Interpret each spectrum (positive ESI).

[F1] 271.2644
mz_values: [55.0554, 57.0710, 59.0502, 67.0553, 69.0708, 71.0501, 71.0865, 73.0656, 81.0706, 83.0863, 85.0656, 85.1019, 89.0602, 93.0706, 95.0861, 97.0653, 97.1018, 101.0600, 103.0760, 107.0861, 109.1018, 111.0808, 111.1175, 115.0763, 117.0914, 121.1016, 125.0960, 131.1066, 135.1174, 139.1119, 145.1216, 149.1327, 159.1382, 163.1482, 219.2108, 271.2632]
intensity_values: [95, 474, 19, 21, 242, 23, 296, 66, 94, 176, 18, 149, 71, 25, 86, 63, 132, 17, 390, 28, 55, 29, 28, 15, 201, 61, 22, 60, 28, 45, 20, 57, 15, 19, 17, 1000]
assignment: ["C4H7+", "C4H9+", "C3H7O+", "C5H7+", "C5H9+", "C4H7O+", "C5H11+", "C4H9O+", "C6H9+", "C6H11+", null, "C6H13+", null, "C7H9+", "C7H11+", "C6H9O+", "C7H13+", null, "C5H11O2+", "C8H11+", "C8H13+", "C7H11O+", "C8H15+", null, "C6H13O2+", "C9H13+", "C8H13O+", "C7H15O2+", "C10H15+", "C9H15O+", null, "C11H17+", null, null, null, "C17H35O2+ precursor"]
Annotation: Composition C17H35O2+; not identified further. Likely class: Fatty Acyls. It comes off at 28.7 min.

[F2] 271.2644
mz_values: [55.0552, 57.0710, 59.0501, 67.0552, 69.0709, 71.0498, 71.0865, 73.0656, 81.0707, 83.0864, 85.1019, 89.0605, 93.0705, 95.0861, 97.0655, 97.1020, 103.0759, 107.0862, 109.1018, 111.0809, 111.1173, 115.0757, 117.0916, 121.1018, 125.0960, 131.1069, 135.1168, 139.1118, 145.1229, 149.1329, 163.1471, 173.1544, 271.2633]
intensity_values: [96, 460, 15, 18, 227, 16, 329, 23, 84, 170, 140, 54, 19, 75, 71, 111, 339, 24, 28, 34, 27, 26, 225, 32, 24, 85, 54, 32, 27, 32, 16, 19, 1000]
assignment: ["C4H7+", "C4H9+", null, null, "C5H9+", null, "C5H11+", "C4H9O+", "C6H9+", "C6H11+", "C6H13+", null, "C7H9+", "C7H11+", "C6H9O+", "C7H13+", "C5H11O2+", "C8H11+", "C8H13+", "C7H11O+", "C8H15+", "C6H11O2+", "C6H13O2+", "C9H13+", "C8H13O+", "C7H15O2+", "C10H15+", "C9H15O+", "C8H17O2+", "C11H17+", null, "C10H21O2+ (C7H14 lost)", "C17H35O2+ precursor"]
Annotation: C17H35O2+; most likely C17H34O2 as [M+H]+. No structure assigned. Likely class: Fatty Acyls. It comes off at 29.1 min.
Possible structures for C17H34O2 [M+H]+ (probability): Methyl hexadecanoate, CCCCCCCCCCCCCCCC(=O)OC, p=0.38; not listed, p=0.62

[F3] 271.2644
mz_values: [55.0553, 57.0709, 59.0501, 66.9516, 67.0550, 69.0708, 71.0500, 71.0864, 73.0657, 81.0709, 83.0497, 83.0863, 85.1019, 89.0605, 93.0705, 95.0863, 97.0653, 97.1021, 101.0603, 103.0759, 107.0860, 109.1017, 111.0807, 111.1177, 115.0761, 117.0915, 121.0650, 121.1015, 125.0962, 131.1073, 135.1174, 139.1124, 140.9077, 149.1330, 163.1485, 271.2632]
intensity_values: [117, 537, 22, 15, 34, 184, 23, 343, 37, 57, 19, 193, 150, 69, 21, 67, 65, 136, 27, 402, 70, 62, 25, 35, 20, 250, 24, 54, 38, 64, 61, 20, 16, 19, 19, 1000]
assignment: ["C4H7+", "C4H9+", "C3H7O+", null, "C5H7+", "C5H9+", "C4H7O+", "C5H11+", "C4H9O+", "C6H9+", null, "C6H11+", "C6H13+", null, null, "C7H11+", "C6H9O+", "C7H13+", "C5H9O2+", "C5H11O2+", "C8H11+", "C8H13+", "C7H11O+", "C8H15+", null, "C6H13O2+", null, "C9H13+", "C8H13O+", "C7H15O2+", "C10H15+", null, null, null, null, "C17H35O2+ precursor"]
Annotation: C17H35O2+; most likely C17H34O2 as [M+H]+. No structure assigned. It comes off at 29.0 min.
Possible structures for C17H34O2 [M+H]+ (probability): Methyl hexadecanoate, CCCCCCCCCCCCCCCC(=O)OC, p=0.38; not listed, p=0.62

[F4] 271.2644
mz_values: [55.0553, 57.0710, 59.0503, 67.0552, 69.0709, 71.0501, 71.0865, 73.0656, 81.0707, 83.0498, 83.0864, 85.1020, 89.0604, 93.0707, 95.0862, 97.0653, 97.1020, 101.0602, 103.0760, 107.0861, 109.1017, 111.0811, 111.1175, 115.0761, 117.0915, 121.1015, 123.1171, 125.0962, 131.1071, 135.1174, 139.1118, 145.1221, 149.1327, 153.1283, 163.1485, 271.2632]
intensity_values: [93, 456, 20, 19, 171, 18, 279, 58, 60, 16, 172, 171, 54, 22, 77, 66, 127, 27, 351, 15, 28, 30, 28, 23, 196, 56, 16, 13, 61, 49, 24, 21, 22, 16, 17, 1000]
assignment: ["C4H7+", "C4H9+", "C3H7O+", "C5H7+", "C5H9+", "C4H7O+", "C5H11+", "C4H9O+", "C6H9+", null, "C6H11+", "C6H13+", null, "C7H9+", "C7H11+", "C6H9O+", "C7H13+", "C5H9O2+", "C5H11O2+", null, "C8H13+", "C7H11O+", "C8H15+", "C6H11O2+", "C6H13O2+", "C9H13+", null, null, "C7H15O2+", "C10H15+", "C9H15O+", null, "C11H17+", null, null, "C17H35O2+ precursor"]
Annotation: C17H35O2+; most likely C17H34O2 as [M+H]+. No structure assigned. It comes off at 29.3 min.
Possible structures for C17H34O2 [M+H]+ (probability): Methyl hexadecanoate, CCCCCCCCCCCCCCCC(=O)OC, p=0.38; not listed, p=0.62

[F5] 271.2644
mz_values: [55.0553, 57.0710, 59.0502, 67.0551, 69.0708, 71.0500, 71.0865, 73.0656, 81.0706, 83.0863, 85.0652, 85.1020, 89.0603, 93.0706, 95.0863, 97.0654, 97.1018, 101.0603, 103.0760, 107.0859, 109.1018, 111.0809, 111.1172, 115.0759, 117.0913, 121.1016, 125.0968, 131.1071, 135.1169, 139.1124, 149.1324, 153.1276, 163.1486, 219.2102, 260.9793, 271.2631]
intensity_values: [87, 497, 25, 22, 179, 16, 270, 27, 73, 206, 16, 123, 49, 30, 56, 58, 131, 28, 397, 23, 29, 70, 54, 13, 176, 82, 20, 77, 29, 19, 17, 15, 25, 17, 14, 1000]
assignment: ["C4H7+", "C4H9+", "C3H7O+", "C5H7+", "C5H9+", null, "C5H11+", "C4H9O+", "C6H9+", "C6H11+", null, "C6H13+", null, "C7H9+", "C7H11+", "C6H9O+", "C7H13+", "C5H9O2+", "C5H11O2+", "C8H11+", "C8H13+", "C7H11O+", "C8H15+", null, "C6H13O2+", "C9H13+", null, "C7H15O2+", "C10H15+", null, null, null, null, null, null, "C17H35O2+ precursor"]
Annotation: C17H35O2+; most likely C17H34O2 as [M+H]+. No structure assigned. Likely class: Fatty Acyls. It comes off at 28.7 min.
Possible structures for C17H34O2 [M+H]+ (probability): Methyl hexadecanoate, CCCCCCCCCCCCCCCC(=O)OC, p=0.38; not listed, p=0.62

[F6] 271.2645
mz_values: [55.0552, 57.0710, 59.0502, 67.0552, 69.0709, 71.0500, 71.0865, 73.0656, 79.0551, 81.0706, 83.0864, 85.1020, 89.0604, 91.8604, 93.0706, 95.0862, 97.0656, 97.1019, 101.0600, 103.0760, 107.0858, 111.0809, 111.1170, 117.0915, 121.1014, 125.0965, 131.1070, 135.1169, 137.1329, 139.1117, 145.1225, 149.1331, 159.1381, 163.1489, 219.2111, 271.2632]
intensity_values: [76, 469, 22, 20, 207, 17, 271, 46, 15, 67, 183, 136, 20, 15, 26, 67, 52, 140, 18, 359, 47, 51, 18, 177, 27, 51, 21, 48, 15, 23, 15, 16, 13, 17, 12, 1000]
assignment: ["C4H7+", "C4H9+", "C3H7O+", "C5H7+", "C5H9+", null, "C5H11+", "C4H9O+", null, "C6H9+", "C6H11+", "C6H13+", null, null, "C7H9+", "C7H11+", "C6H9O+", "C7H13+", null, "C5H11O2+", "C8H11+", "C7H11O+", null, "C6H13O2+", "C9H13+", "C8H13O+", "C7H15O2+", "C10H15+", null, "C9H15O+", null, null, null, null, null, "C17H35O2+ precursor"]
Annotation: C17H35O2+; most likely C17H34O2 as [M+H]+. No structure assigned. Likely class: Fatty Acyls. It comes off at 28.9 min.
Possible structures for C17H34O2 [M+H]+ (probability): Methyl hexadecanoate, CCCCCCCCCCCCCCCC(=O)OC, p=0.38; not listed, p=0.62

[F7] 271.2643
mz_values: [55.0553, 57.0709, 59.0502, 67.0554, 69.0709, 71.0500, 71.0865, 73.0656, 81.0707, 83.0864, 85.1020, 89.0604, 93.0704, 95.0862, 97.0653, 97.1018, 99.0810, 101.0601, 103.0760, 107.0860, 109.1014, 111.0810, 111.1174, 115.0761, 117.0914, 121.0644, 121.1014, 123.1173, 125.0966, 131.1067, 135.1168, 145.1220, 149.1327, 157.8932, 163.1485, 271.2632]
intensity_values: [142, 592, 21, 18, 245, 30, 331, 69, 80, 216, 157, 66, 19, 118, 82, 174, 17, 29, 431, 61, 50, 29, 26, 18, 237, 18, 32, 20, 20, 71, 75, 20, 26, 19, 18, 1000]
assignment: ["C4H7+", "C4H9+", null, null, "C5H9+", "C4H7O+", "C5H11+", "C4H9O+", "C6H9+", "C6H11+", "C6H13+", null, null, "C7H11+", "C6H9O+", "C7H13+", null, "C5H9O2+", "C5H11O2+", "C8H11+", "C8H13+", "C7H11O+", "C8H15+", null, "C6H13O2+", null, "C9H13+", null, null, "C7H15O2+", "C10H15+", null, "C11H17+", null, null, "C17H35O2+ precursor"]
Annotation: C17H35O2+; most likely C17H34O2 as [M+H]+. No structure assigned. Likely class: Fatty Acyls. It comes off at 28.7 min.
Possible structures for C17H34O2 [M+H]+ (probability): Methyl hexadecanoate, CCCCCCCCCCCCCCCC(=O)OC, p=0.38; not listed, p=0.62

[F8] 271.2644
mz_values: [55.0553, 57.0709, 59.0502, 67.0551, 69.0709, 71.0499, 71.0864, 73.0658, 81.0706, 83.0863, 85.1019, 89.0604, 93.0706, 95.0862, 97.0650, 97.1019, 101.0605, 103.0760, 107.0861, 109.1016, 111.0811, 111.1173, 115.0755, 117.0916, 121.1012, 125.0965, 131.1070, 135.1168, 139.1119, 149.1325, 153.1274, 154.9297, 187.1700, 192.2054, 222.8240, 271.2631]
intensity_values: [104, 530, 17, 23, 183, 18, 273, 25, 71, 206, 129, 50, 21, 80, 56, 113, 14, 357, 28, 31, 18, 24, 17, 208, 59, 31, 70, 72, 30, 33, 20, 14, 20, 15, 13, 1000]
assignment: ["C4H7+", "C4H9+", null, "C5H7+", "C5H9+", null, "C5H11+", "C4H9O+", "C6H9+", "C6H11+", "C6H13+", null, null, "C7H11+", "C6H9O+", "C7H13+", null, "C5H11O2+", "C8H11+", "C8H13+", null, "C8H15+", null, "C6H13O2+", "C9H13+", "C8H13O+", "C7H15O2+", "C10H15+", "C9H15O+", "C11H17+", null, null, null, null, null, "C17H35O2+ precursor"]
Annotation: C17H35O2+; most likely C17H34O2 as [M+H]+. No structure assigned. Likely class: Fatty Acyls. It comes off at 29.2 min.
Possible structures for C17H34O2 [M+H]+ (probability): Methyl hexadecanoate, CCCCCCCCCCCCCCCC(=O)OC, p=0.38; not listed, p=0.62

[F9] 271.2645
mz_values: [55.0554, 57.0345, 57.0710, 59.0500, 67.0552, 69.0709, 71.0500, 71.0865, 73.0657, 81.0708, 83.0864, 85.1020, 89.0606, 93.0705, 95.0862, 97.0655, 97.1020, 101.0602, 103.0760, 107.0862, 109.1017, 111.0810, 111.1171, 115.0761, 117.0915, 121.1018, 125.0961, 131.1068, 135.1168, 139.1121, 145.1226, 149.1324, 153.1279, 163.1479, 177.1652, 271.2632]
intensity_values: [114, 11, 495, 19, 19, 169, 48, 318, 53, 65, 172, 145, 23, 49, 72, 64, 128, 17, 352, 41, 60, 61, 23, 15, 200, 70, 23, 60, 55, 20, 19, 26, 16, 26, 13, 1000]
assignment: ["C4H7+", null, "C4H9+", null, null, "C5H9+", "C4H7O+", "C5H11+", "C4H9O+", "C6H9+", "C6H11+", "C6H13+", null, "C7H9+", "C7H11+", "C6H9O+", "C7H13+", null, "C5H11O2+", "C8H11+", "C8H13+", "C7H11O+", "C8H15+", null, "C6H13O2+", "C9H13+", "C8H13O+", "C7H15O2+", "C10H15+", null, null, "C11H17+", null, null, null, "C17H35O2+ precursor"]
Annotation: C17H35O2+; most likely C17H34O2 as [M+H]+. No structure assigned. Likely class: Fatty Acyls. It comes off at 28.8 min.
Possible structures for C17H34O2 [M+H]+ (probability): Methyl hexadecanoate, CCCCCCCCCCCCCCCC(=O)OC, p=0.38; not listed, p=0.62

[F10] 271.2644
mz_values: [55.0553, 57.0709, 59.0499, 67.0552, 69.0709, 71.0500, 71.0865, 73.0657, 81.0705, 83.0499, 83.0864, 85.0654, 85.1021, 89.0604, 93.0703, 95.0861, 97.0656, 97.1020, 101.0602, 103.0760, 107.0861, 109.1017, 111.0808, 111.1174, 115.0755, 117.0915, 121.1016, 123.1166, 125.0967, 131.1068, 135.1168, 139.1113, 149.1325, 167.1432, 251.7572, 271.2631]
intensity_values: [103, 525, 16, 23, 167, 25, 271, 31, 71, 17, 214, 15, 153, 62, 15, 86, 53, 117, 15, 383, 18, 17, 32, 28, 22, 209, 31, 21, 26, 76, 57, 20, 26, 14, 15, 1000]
assignment: ["C4H7+", "C4H9+", null, "C5H7+", "C5H9+", "C4H7O+", "C5H11+", "C4H9O+", "C6H9+", null, "C6H11+", null, "C6H13+", null, null, "C7H11+", "C6H9O+", "C7H13+", null, "C5H11O2+", null, null, "C7H11O+", "C8H15+", "C6H11O2+", "C6H13O2+", "C9H13+", null, "C8H13O+", "C7H15O2+", "C10H15+", null, "C11H17+", null, null, "C17H35O2+ precursor"]
Annotation: C17H35O2+; most likely C17H34O2 as [M+H]+. No structure assigned. It comes off at 29.2 min.
Possible structures for C17H34O2 [M+H]+ (probability): Methyl hexadecanoate, CCCCCCCCCCCCCCCC(=O)OC, p=0.38; not listed, p=0.62

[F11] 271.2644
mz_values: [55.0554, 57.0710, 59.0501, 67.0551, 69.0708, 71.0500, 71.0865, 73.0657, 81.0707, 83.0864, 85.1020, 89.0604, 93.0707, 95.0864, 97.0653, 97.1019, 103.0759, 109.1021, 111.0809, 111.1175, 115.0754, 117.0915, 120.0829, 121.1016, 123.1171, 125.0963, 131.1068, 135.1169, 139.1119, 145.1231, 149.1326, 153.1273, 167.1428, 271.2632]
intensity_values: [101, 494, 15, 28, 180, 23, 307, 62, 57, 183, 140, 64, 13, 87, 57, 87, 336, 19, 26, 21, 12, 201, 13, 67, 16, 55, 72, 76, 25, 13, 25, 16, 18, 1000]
assignment: ["C4H7+", "C4H9+", null, "C5H7+", "C5H9+", "C4H7O+", "C5H11+", "C4H9O+", "C6H9+", "C6H11+", "C6H13+", null, null, "C7H11+", "C6H9O+", "C7H13+", "C5H11O2+", null, "C7H11O+", "C8H15+", null, "C6H13O2+", null, "C9H13+", null, "C8H13O+", "C7H15O2+", "C10H15+", "C9H15O+", null, "C11H17+", null, null, "C17H35O2+ precursor"]
Annotation: C17H35O2+; most likely C17H34O2 as [M+H]+. No structure assigned. Likely class: Fatty Acyls. It comes off at 28.5 min.
Possible structures for C17H34O2 [M+H]+ (probability): Methyl hexadecanoate, CCCCCCCCCCCCCCCC(=O)OC, p=0.38; not listed, p=0.62

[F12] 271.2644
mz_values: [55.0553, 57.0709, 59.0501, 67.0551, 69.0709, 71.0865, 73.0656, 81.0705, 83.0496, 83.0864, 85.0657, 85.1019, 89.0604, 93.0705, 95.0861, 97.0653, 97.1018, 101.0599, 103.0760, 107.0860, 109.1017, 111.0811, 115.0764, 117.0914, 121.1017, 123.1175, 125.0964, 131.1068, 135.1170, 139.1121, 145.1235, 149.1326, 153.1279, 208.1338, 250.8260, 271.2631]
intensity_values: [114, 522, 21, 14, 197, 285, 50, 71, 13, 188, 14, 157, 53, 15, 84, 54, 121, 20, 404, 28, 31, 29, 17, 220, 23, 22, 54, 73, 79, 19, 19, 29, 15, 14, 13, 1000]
assignment: ["C4H7+", "C4H9+", "C3H7O+", null, "C5H9+", "C5H11+", "C4H9O+", "C6H9+", null, "C6H11+", null, "C6H13+", null, null, "C7H11+", "C6H9O+", "C7H13+", null, "C5H11O2+", "C8H11+", "C8H13+", "C7H11O+", null, "C6H13O2+", "C9H13+", "C9H15+", "C8H13O+", "C7H15O2+", "C10H15+", null, null, "C11H17+", null, null, null, "C17H35O2+ precursor"]
Annotation: C17H35O2+; most likely C17H34O2 as [M+H]+. No structure assigned. Likely class: Fatty Acyls. It comes off at 28.8 min.
Possible structures for C17H34O2 [M+H]+ (probability): Methyl hexadecanoate, CCCCCCCCCCCCCCCC(=O)OC, p=0.38; not listed, p=0.62

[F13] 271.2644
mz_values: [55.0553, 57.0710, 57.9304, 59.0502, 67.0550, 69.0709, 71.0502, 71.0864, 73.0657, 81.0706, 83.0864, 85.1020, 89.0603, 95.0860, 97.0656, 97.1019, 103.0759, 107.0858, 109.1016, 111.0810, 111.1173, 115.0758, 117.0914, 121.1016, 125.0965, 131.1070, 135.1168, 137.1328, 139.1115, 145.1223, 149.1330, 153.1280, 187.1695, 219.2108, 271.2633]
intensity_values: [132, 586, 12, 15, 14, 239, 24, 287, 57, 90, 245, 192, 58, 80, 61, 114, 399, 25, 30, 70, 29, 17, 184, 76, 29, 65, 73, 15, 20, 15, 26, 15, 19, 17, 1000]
assignment: ["C4H7+", "C4H9+", null, null, null, "C5H9+", "C4H7O+", "C5H11+", "C4H9O+", "C6H9+", "C6H11+", "C6H13+", null, "C7H11+", "C6H9O+", "C7H13+", "C5H11O2+", "C8H11+", "C8H13+", "C7H11O+", "C8H15+", null, "C6H13O2+", "C9H13+", "C8H13O+", "C7H15O2+", "C10H15+", null, null, null, "C11H17+", null, null, null, "C17H35O2+ precursor"]
Annotation: C17H35O2+; most likely C17H34O2 as [M+H]+. No structure assigned. Likely class: Fatty Acyls. It comes off at 29.2 min.
Possible structures for C17H34O2 [M+H]+ (probability): Methyl hexadecanoate, CCCCCCCCCCCCCCCC(=O)OC, p=0.38; not listed, p=0.62

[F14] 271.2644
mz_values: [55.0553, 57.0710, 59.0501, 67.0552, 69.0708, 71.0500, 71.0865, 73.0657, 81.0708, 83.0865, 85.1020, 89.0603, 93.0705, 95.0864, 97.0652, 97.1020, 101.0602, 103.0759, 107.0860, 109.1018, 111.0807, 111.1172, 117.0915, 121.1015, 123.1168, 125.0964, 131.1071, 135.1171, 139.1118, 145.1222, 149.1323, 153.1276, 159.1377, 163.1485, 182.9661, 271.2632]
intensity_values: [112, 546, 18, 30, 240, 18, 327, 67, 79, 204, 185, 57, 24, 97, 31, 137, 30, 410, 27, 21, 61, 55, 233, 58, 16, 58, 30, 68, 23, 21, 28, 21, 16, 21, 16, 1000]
assignment: ["C4H7+", "C4H9+", null, "C5H7+", "C5H9+", null, "C5H11+", "C4H9O+", "C6H9+", "C6H11+", "C6H13+", null, "C7H9+", "C7H11+", "C6H9O+", "C7H13+", "C5H9O2+", "C5H11O2+", "C8H11+", null, "C7H11O+", "C8H15+", "C6H13O2+", "C9H13+", null, "C8H13O+", "C7H15O2+", "C10H15+", "C9H15O+", null, null, null, null, null, null, "C17H35O2+ precursor"]
Annotation: C17H35O2+; most likely C17H34O2 as [M+H]+. No structure assigned. Likely class: Fatty Acyls. It comes off at 28.6 min.
Possible structures for C17H34O2 [M+H]+ (probability): Methyl hexadecanoate, CCCCCCCCCCCCCCCC(=O)OC, p=0.38; not listed, p=0.62

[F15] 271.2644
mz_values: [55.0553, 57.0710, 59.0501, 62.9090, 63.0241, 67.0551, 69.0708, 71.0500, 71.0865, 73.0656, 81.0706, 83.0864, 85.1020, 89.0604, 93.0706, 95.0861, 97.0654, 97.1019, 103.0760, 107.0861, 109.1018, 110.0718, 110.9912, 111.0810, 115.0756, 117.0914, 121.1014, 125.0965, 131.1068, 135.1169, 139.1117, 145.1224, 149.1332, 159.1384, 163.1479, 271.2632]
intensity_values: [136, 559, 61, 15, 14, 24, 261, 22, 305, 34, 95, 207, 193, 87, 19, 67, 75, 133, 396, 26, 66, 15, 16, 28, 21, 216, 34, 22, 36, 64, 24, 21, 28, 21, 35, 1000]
assignment: ["C4H7+", "C4H9+", "C3H7O+", null, null, "C5H7+", "C5H9+", null, "C5H11+", "C4H9O+", "C6H9+", "C6H11+", "C6H13+", null, null, "C7H11+", "C6H9O+", "C7H13+", "C5H11O2+", "C8H11+", "C8H13+", null, null, "C7H11O+", null, "C6H13O2+", "C9H13+", null, "C7H15O2+", "C10H15+", "C9H15O+", null, "C11H17+", null, null, "C17H35O2+ precursor"]
Annotation: C17H35O2+; most likely C17H34O2 as [M+H]+. No structure assigned. Likely class: Fatty Acyls. It comes off at 29.0 min.
Possible structures for C17H34O2 [M+H]+ (probability): Methyl hexadecanoate, CCCCCCCCCCCCCCCC(=O)OC, p=0.38; not listed, p=0.62

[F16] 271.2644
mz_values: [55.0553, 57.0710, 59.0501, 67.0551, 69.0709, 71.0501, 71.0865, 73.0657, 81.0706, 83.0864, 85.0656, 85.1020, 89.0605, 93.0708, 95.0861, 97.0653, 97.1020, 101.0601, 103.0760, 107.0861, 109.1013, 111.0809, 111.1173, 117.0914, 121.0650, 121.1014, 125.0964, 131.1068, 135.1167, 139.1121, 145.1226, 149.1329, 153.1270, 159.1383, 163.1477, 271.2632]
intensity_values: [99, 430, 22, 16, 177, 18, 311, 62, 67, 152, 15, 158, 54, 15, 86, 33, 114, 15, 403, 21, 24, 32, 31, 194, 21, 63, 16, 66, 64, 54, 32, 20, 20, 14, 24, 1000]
assignment: ["C4H7+", "C4H9+", "C3H7O+", null, "C5H9+", "C4H7O+", "C5H11+", "C4H9O+", "C6H9+", "C6H11+", null, "C6H13+", null, null, "C7H11+", "C6H9O+", "C7H13+", null, "C5H11O2+", "C8H11+", "C8H13+", "C7H11O+", "C8H15+", "C6H13O2+", null, "C9H13+", null, "C7H15O2+", "C10H15+", "C9H15O+", "C8H17O2+", "C11H17+", null, null, null, "C17H35O2+ precursor"]
Annotation: C17H35O2+; most likely C17H34O2 as [M+H]+. No structure assigned. Likely class: Fatty Acyls. It comes off at 28.8 min.
Possible structures for C17H34O2 [M+H]+ (probability): Methyl hexadecanoate, CCCCCCCCCCCCCCCC(=O)OC, p=0.38; not listed, p=0.62

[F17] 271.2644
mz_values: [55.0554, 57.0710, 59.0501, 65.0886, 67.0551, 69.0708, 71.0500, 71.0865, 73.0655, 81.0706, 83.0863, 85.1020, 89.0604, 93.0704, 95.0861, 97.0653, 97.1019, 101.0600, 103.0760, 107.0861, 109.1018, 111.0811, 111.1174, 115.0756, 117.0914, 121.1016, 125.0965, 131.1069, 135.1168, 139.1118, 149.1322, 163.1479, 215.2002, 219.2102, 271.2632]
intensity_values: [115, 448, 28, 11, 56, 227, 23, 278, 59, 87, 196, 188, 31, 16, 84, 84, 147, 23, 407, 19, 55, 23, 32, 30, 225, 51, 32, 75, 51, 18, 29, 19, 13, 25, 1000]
assignment: ["C4H7+", "C4H9+", "C3H7O+", null, "C5H7+", "C5H9+", "C4H7O+", "C5H11+", "C4H9O+", "C6H9+", "C6H11+", "C6H13+", null, null, "C7H11+", "C6H9O+", "C7H13+", "C5H9O2+", "C5H11O2+", "C8H11+", "C8H13+", "C7H11O+", "C8H15+", "C6H11O2+", "C6H13O2+", "C9H13+", "C8H13O+", "C7H15O2+", "C10H15+", null, null, null, null, null, "C17H35O2+ precursor"]
Annotation: C17H35O2+; most likely C17H34O2 as [M+H]+. No structure assigned. Likely class: Fatty Acyls. It comes off at 28.6 min.
Possible structures for C17H34O2 [M+H]+ (probability): Methyl hexadecanoate, CCCCCCCCCCCCCCCC(=O)OC, p=0.38; not listed, p=0.62

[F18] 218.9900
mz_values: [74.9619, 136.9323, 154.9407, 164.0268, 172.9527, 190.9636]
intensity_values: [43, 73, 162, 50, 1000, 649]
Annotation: Unassigned. It comes off at 29.0 min.

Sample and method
Organism: Streptomyces coelicolor
Instrument: Diones UltiMate 3000
Study design: UPLC-MS/MS of crude extracts from Streptomyces coelicolor strains, apparently including mutants named actAB, soxR and 511, 145.
Preparation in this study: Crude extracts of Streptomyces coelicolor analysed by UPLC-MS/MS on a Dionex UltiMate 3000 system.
Data set: Streptomyces data August 2019
Tags: Streptomyces
Accession: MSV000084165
